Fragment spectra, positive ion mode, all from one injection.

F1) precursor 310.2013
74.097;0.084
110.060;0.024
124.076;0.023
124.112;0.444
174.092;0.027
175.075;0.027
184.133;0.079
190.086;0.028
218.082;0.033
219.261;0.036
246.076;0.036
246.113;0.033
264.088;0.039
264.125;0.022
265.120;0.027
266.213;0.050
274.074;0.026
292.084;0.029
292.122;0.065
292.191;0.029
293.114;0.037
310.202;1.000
Composition C17H28NO4+; not identified further. RT = 1.7 min

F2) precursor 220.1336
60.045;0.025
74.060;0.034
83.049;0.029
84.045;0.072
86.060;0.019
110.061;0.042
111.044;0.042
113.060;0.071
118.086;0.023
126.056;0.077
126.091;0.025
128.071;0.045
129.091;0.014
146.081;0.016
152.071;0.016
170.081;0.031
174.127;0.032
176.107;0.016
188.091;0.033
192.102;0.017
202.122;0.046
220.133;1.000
Composition C13H18NO2+; not identified further. RT = 1.0 min

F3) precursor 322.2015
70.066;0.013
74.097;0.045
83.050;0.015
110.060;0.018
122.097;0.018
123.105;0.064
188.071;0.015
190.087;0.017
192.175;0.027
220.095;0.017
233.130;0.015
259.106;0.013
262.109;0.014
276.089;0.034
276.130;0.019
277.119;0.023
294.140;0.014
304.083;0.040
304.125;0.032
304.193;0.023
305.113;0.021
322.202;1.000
Composition C18H28NO4+; not identified further. RT = 1.4 min.
Structure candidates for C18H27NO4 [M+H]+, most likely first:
- 6% 3,6-Ditigloyloxytropane, CC=C(C)C(=O)OC1CC2CC(OC(=O)C(C)=CC)C(C1)N2C
- 4% CC(C)=CC(=O)OCC1CCN2CCC(OC(=O)C=C(C)C)C12
- 90% none of these

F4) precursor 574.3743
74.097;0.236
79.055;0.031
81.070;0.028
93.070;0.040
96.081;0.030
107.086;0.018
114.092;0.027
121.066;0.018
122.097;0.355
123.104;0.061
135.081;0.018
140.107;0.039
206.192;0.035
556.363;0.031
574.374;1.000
Best ion formula, uncertain: C33H52NO7+. This ion alone may not settle the call. RT = 5.1 min

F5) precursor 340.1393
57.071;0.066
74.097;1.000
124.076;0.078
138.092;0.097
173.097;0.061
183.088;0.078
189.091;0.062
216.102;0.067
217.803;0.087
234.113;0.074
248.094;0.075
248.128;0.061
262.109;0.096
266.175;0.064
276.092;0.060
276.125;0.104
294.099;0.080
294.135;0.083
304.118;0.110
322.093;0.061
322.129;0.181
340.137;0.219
C16H22NO7+; most likely C16H21NO7 as [M+H]+. No structure assigned. RT = 2.8 min

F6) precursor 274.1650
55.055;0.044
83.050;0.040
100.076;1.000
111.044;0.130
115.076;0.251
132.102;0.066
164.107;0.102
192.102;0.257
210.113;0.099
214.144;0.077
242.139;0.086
C13H24NO5+; most likely C13H23NO5 as [M+H]+. No structure assigned. RT = 4.7 min

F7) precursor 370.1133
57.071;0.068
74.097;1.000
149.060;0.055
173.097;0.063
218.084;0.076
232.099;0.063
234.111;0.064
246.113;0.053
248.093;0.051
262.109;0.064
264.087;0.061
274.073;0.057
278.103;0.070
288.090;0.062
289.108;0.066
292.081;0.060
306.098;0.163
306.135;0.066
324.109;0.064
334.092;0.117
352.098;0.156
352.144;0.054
Best ion formula, uncertain: C16H20NO9+. RT = 2.4 min

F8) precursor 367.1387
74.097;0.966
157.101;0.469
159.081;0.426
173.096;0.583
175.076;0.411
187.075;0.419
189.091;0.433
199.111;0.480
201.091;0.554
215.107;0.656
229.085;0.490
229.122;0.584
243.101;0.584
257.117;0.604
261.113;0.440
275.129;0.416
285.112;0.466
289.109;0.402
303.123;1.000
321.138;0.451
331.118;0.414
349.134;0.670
C18H23O8+; most likely C18H22O8 as [M+H]+. No structure assigned. RT = 3.4 min

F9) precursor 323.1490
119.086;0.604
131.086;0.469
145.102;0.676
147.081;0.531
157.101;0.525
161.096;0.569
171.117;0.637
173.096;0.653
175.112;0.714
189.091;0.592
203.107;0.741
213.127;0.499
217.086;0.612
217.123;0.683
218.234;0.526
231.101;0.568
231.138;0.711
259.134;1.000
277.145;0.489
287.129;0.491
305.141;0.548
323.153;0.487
C17H23O6+; most likely C17H22O6 as [M+H]+. No structure assigned. RT = 4.6 min

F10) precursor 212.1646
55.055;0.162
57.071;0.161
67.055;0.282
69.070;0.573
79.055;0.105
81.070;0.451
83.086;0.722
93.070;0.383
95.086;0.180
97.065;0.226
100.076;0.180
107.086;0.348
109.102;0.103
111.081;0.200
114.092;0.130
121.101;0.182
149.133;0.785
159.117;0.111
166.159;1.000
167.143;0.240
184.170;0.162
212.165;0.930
Composition C12H22NO2+; not identified further. RT = 6.0 min.
Structure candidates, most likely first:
- 16% azacyclotridecane-2,13-dione, O=C1CCCCCCCCCCC(=O)N1 as [M+H]+
- 9% 12-amino-12-oxododecanoic acid, NC(=O)CCCCCCCCCCC(=O)O as [M+H-H2O]+ (in silico)
- 75% none of these

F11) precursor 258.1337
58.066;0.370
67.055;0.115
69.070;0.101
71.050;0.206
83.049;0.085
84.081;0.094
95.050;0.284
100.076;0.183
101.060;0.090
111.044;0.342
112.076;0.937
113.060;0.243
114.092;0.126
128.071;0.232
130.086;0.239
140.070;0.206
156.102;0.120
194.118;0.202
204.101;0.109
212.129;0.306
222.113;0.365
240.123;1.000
Composition C12H20NO5+; not identified further. RT = 2.3 min

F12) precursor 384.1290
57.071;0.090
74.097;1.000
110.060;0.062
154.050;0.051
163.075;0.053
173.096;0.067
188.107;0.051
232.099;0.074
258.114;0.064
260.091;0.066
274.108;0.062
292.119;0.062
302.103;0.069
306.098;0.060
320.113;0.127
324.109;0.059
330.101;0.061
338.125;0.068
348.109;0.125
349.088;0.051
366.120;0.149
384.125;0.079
C17H22NO9+; most likely C17H21NO9 as [M+H]+. No structure assigned. RT = 2.5 min

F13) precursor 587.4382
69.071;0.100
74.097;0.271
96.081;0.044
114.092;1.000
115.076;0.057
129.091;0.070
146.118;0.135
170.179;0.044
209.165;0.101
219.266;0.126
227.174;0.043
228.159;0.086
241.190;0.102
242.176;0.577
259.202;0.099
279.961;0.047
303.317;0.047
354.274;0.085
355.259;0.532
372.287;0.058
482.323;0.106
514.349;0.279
C30H59N4O7+; most likely C30H55N3O7 as [M+NH4]+. No structure assigned. RT = 6.0 min

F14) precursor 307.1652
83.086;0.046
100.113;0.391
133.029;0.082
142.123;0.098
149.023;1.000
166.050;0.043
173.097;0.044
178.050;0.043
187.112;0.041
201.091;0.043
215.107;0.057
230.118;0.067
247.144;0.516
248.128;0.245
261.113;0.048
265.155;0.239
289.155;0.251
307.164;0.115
C16H23N2O4+; most likely C16H22N2O4 as [M+H]+. No structure assigned. Class: Benzene and substituted derivatives. RT = 4.4 min

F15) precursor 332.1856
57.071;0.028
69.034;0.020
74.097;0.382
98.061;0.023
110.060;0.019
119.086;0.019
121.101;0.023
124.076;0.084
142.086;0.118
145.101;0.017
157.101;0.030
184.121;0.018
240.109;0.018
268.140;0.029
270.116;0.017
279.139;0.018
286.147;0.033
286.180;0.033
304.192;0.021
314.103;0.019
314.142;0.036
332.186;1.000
Composition C19H26NO4+; not identified further. RT = 4.2 min

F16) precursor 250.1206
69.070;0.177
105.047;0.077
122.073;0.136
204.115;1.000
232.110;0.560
C11H21ClNO3+; most likely C11H20ClNO3 as [M+H]+. No structure assigned. RT = 4.9 min.
Structure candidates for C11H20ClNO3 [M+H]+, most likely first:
- 21% O=C(O)CCCCC(=O)NCCCCCCl (in silico)
- 79% none of these

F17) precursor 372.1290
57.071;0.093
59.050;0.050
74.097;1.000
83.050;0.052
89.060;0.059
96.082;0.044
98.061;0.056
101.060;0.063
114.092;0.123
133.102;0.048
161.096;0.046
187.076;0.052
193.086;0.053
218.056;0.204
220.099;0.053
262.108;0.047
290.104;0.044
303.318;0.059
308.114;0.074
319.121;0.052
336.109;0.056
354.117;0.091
Best ion formula, uncertain: C16H22NO9+. RT = 2.4 min

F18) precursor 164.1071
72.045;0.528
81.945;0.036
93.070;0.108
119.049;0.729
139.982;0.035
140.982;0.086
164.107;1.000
C10H14NO+; most likely C10H13NO as [M+H]+. No structure assigned. RT = 5.1 min.
Structure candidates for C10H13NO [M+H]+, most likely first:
- 9% N,N,4-trimethylbenzamide, Cc1ccc(C(=O)N(C)C)cc1
- 8% n,n,3-trimethylbenzamide, Cc1cccc(C(=O)N(C)C)c1
- 4% N,N-dimethylcyclohepta-2,4,6-triene-1-carboxamide, CN(C)C(=O)C1C=CC=CC=C1
- 79% none of these

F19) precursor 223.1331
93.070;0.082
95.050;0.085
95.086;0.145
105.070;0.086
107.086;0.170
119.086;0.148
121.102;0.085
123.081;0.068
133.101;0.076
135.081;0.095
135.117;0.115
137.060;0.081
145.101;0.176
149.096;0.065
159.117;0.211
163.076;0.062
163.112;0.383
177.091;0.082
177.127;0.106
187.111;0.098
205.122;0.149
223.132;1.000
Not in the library, but it fragments like parthenolide (C=C1C(=O)OC2C1CCC(C)=CCCC1(C)OC21) offset by -26.0157 = -C2H2. (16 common, 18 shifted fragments) Ion C13H19O3+, neutral C13H18O3. The scaffold is a hypothesis. RT = 4.8 min

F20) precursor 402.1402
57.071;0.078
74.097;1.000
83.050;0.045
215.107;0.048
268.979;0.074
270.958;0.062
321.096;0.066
Not annotated. RT = 2.6 min

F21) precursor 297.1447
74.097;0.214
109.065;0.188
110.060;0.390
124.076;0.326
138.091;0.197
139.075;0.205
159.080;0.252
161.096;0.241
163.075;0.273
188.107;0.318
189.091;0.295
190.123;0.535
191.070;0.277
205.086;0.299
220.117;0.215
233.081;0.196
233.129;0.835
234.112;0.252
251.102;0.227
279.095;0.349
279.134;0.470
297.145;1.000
Composition C14H21N2O5+; not identified further. RT = 2.0 min

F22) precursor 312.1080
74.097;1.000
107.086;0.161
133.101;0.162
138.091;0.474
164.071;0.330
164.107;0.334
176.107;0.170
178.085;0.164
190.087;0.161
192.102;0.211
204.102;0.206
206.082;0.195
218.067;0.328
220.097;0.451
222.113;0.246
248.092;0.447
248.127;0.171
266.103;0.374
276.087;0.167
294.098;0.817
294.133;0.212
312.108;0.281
C14H18NO7+; most likely C14H17NO7 as [M+H]+. No structure assigned. RT = 2.6 min

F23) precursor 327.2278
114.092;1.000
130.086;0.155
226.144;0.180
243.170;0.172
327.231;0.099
Composition C17H31N2O4+; not identified further. RT = 4.5 min

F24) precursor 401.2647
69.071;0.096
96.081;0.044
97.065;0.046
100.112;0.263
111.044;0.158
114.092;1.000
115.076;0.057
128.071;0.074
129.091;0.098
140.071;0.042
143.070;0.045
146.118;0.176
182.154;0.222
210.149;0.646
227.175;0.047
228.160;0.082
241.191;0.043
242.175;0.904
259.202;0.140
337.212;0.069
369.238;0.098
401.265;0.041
C20H37N2O6+; most likely C20H36N2O6 as [M+H]+. No structure assigned. RT = 5.7 min.
Structure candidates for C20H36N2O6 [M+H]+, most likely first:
- 24% COC(=O)CCCCC(=O)NCCCCCCNC(=O)CCCCC(=O)OC
- 3% O=C(O)CCCCCC(=O)NCCCCCCNC(=O)CCCCCC(=O)O
- 73% none of these

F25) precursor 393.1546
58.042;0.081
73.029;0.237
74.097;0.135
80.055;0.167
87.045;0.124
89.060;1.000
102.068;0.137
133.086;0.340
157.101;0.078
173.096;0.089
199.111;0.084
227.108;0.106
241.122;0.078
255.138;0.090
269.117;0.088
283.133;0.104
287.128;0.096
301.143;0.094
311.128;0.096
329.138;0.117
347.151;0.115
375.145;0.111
C20H25O8+; most likely C20H24O8 as [M+H]+. No structure assigned. RT = 4.4 min

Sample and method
Source given for the study: environmental samples
Mass spectrometer: Q Exactive HF
Study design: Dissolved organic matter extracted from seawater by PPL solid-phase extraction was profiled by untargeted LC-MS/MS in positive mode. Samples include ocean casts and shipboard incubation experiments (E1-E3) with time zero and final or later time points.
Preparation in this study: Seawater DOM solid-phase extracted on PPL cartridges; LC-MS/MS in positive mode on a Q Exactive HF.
Material: seawater dissolved organic matter
Method: LC-MS/MS positive mode, Q Exactive HF
Setting: incubation experiment E1
Extract: PPL solid-phase extraction
Dataset: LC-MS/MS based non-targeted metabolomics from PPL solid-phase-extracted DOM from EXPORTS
Keywords: DOM, LC-MS/MS
Repository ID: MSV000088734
